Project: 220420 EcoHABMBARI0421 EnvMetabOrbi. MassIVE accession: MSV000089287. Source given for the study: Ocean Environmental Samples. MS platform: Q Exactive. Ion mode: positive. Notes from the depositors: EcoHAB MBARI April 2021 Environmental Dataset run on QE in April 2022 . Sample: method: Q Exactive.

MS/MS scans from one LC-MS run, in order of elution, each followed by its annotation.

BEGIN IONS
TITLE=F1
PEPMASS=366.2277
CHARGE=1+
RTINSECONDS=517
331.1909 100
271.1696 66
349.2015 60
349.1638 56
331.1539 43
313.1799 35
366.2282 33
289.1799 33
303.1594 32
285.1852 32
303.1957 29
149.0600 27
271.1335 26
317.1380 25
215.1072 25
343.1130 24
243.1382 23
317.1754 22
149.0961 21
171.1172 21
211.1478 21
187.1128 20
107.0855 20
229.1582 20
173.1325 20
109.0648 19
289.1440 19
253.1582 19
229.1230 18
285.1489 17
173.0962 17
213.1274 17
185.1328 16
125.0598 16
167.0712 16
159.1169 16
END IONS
Ion C20H32NO5+, likely [M+NH4]+ of C20H28O5; structure open. Confidence 0.99.
Peak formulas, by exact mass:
m/z 107.0855 C8H11+
m/z 109.0648 C7H9O+
m/z 125.0598 C7H9O2+
m/z 149.0600 C9H9O2+
m/z 149.0961 C10H13O+
m/z 159.1169 C12H15+
m/z 167.0712 C9H11O3+
m/z 171.1172 C13H15+
m/z 173.0962 C12H13O+
m/z 173.1325 C13H17+
m/z 185.1328 C14H17+
m/z 187.1128 C13H15O+
m/z 229.1582 C16H21O+
m/z 253.1582 C18H21O+
m/z 271.1335 C17H19O3+
m/z 271.1696 C18H23O2+
m/z 285.1489 C18H21O3+
m/z 285.1852 C19H25O2+
m/z 289.1440 C17H21O4+
m/z 289.1799 C18H25O3+
m/z 303.1594 C18H23O4+
m/z 303.1957 C19H27O3+
m/z 313.1799 C20H25O3+
m/z 317.1754 C19H25O4+
m/z 331.1909 C20H27O4+
m/z 349.2015 C20H29O5+
m/z 366.2282 precursor

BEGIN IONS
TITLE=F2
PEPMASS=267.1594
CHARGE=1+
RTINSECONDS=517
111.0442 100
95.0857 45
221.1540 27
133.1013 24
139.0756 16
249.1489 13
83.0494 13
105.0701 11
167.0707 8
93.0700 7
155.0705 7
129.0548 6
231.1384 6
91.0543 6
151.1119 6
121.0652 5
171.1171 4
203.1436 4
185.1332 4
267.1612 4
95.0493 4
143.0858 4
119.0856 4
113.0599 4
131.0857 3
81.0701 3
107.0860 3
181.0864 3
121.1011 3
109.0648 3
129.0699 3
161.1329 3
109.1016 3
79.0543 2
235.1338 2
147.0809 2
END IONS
Composition C15H23O4+; not identified further. Confidence 1.00.
Peak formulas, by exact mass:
m/z 83.0494 C5H7O+
m/z 91.0543 C7H7+
m/z 93.0700 C7H9+
m/z 95.0857 C7H11+
m/z 105.0701 C8H9+
m/z 111.0442 C6H7O2+
m/z 121.0652 C8H9O+
m/z 129.0548 C6H9O3+
m/z 133.1013 C10H13+
m/z 139.0756 C8H11O2+
m/z 151.1119 C10H15O+
m/z 155.0705 C8H11O3+
m/z 167.0707 C9H11O3+
m/z 171.1171 C13H15+
m/z 185.1332 C14H17+
m/z 203.1436 C14H19O+
m/z 221.1540 C14H21O2+
m/z 231.1384 C15H19O2+
m/z 249.1489 C15H21O3+
m/z 267.1612 precursor

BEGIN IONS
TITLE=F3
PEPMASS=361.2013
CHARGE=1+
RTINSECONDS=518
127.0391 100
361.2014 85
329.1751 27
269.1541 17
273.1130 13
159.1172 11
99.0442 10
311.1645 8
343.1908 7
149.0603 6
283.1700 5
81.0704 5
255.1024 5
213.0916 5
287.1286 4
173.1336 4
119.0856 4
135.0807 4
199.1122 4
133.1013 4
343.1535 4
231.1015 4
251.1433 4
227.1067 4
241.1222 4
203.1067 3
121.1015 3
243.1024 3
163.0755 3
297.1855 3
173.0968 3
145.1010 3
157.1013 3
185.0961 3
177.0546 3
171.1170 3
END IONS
Composition C21H29O5+; not identified further. Confidence 0.98.
Peak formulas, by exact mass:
m/z 81.0704 C6H9+
m/z 99.0442 C5H7O2+
m/z 119.0856 C9H11+
m/z 127.0391 C6H7O3+
m/z 135.0807 C9H11O+
m/z 149.0603 C9H9O2+
m/z 159.1172 C12H15+
m/z 173.1336 C13H17+
m/z 199.1122 C14H15O+
m/z 213.0916 C14H13O2+
m/z 269.1541 C18H21O2+
m/z 273.1130 C16H17O4+
m/z 283.1700 C19H23O2+
m/z 287.1286 C17H19O4+
m/z 311.1645 C20H23O3+
m/z 329.1751 C20H25O4+
m/z 343.1908 C21H27O4+
m/z 361.2014 precursor
